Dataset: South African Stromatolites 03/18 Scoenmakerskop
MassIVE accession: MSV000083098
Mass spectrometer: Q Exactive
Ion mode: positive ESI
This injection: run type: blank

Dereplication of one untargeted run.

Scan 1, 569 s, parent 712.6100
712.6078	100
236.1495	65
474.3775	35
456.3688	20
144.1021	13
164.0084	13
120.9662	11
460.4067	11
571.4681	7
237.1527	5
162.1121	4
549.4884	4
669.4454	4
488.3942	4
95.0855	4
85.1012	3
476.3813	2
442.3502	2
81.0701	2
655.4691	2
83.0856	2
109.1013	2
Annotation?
Fragments are those of a DGTS or DGTA betaine lipid. Mass fits DGTS 32:0, C42H81NO7, as [M+H]+.
Fragment ions: m/z 712.6078 precursor | m/z 549.4884 C35H65O4+ | m/z 488.3942 C27H54NO6+ | m/z 474.3775 C26H52NO6+ | m/z 456.3688 C26H50NO5+ | m/z 236.1495 C10H22NO5+ | m/z 162.1121 C7H16NO3+ | m/z 144.1021 C7H14NO2+ | m/z 95.0855 C7H11+ | m/z 85.1012 C6H13+

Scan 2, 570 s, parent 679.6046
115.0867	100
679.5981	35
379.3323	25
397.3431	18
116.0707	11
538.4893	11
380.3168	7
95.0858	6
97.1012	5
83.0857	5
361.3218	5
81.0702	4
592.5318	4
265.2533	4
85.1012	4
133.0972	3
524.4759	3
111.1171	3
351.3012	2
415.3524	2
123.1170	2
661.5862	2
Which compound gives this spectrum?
Ion C41H79N2O5+, likely [M+H]+ of C41H78N2O5; structure open. Likely class: Carboxylic acids and derivatives.
Fragment ions: m/z 679.5981 precursor | m/z 592.5318 C37H70NO4+ (C4H9NO lost) | m/z 397.3431 C23H45N2O3+ | m/z 380.3168 C23H42NO3+ | m/z 379.3323 C23H43N2O2+ | m/z 361.3218 C23H41N2O+ | m/z 116.0707 C5H10NO2+ | m/z 115.0867 C5H11N2O+ | m/z 97.1012 C7H13+ | m/z 95.0858 C7H11+ | m/z 83.0857 C6H11+ | m/z 81.0702 C6H9+
Chance of each structure for C41H78N2O5 [M+H]+: 0.10 CCCCCCCCC=CCCCCCCCC(=O)OC(CCCCCCCCCCCCCCC)CC(=O)NC(CCCN)C(=O)O (in silico) | 0.10 CCCCCCCCC=CCCCCCCCC(=O)OC(CCCCCCCCC)CCCCCCCC(=O)NC(CCCN)C(=O)O | 0.80 none of these

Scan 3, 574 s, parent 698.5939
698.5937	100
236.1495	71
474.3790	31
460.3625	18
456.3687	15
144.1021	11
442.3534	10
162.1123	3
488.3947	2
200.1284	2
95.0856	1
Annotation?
DGTS 31:0, C41H79NO7, [M+H]+; DGTS or DGTA betaine lipid by its class-specific fragments.
Fragment ions: m/z 698.5937 precursor | m/z 474.3790 C26H52NO6+ | m/z 460.3625 C25H50NO6+ | m/z 456.3687 C26H50NO5+ | m/z 442.3534 C25H48NO5+ | m/z 236.1495 C10H22NO5+ | m/z 162.1123 C7H16NO3+ | m/z 144.1021 C7H14NO2+

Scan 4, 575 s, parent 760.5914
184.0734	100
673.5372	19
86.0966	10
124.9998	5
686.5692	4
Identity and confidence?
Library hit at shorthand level: PC 34:1 | C42H82NO8P | [M+H]+.
Fragment ions: m/z 184.0734 C5H15NO4P+ | m/z 124.9998 C2H6O4P+ | m/z 86.0966 C5H12N+

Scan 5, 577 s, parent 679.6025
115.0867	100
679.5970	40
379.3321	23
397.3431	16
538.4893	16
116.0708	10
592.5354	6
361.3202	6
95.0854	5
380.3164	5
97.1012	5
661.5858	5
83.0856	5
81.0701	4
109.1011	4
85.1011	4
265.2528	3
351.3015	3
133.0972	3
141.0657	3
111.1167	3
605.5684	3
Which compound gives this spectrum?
Ion C41H79N2O5+, likely [M+H]+ of C41H78N2O5; structure open. Likely class: Carboxylic acids and derivatives.
Fragment ions: m/z 679.5970 precursor | m/z 661.5858 C41H77N2O4+ (H2O lost) | m/z 397.3431 C23H45N2O3+ | m/z 380.3164 C23H42NO3+ | m/z 379.3321 C23H43N2O2+ | m/z 361.3202 C23H41N2O+ | m/z 116.0708 C5H10NO2+ | m/z 115.0867 C5H11N2O+ | m/z 97.1012 C7H13+ | m/z 95.0854 C7H11+ | m/z 83.0856 C6H11+ | m/z 81.0701 C6H9+
Chance of each structure for C41H78N2O5 [M+H]+: 0.10 CCCCCCCCC=CCCCCCCCC(=O)OC(CCCCCCCCCCCCCCC)CC(=O)NC(CCCN)C(=O)O (in silico) | 0.10 CCCCCCCCC=CCCCCCCCC(=O)OC(CCCCCCCCC)CCCCCCCC(=O)NC(CCCN)C(=O)O | 0.80 none of these

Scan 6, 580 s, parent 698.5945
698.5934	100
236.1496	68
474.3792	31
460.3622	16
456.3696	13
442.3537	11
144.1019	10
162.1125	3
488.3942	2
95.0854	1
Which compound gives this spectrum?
Level 3: DGTS 31:0 | C41H79NO7 | [M+H]+. Sum composition; the individual chains are not resolved.
Fragment ions: m/z 698.5934 precursor | m/z 474.3792 C26H52NO6+ | m/z 460.3622 C25H50NO6+ | m/z 456.3696 C26H50NO5+ | m/z 442.3537 C25H48NO5+ | m/z 236.1496 C10H22NO5+ | m/z 162.1125 C7H16NO3+ | m/z 144.1019 C7H14NO2+

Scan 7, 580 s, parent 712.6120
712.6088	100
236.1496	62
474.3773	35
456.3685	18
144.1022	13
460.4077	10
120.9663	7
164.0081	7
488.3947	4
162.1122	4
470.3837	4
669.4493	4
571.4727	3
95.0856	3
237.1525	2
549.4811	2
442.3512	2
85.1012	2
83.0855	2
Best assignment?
Lipid: DGTS 32:0 (C42H81NO7, [M+H]+).
Fragment ions: m/z 712.6088 precursor | m/z 488.3947 C27H54NO6+ | m/z 474.3773 C26H52NO6+ | m/z 470.3837 C27H52NO5+ | m/z 456.3685 C26H50NO5+ | m/z 236.1496 C10H22NO5+ | m/z 162.1122 C7H16NO3+ | m/z 144.1022 C7H14NO2+ | m/z 95.0856 C7H11+

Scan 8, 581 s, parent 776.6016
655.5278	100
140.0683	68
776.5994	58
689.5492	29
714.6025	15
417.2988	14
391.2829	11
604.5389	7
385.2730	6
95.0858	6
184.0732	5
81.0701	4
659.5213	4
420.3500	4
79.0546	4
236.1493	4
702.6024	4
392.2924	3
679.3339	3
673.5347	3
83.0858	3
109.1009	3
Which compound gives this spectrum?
Not annotated.
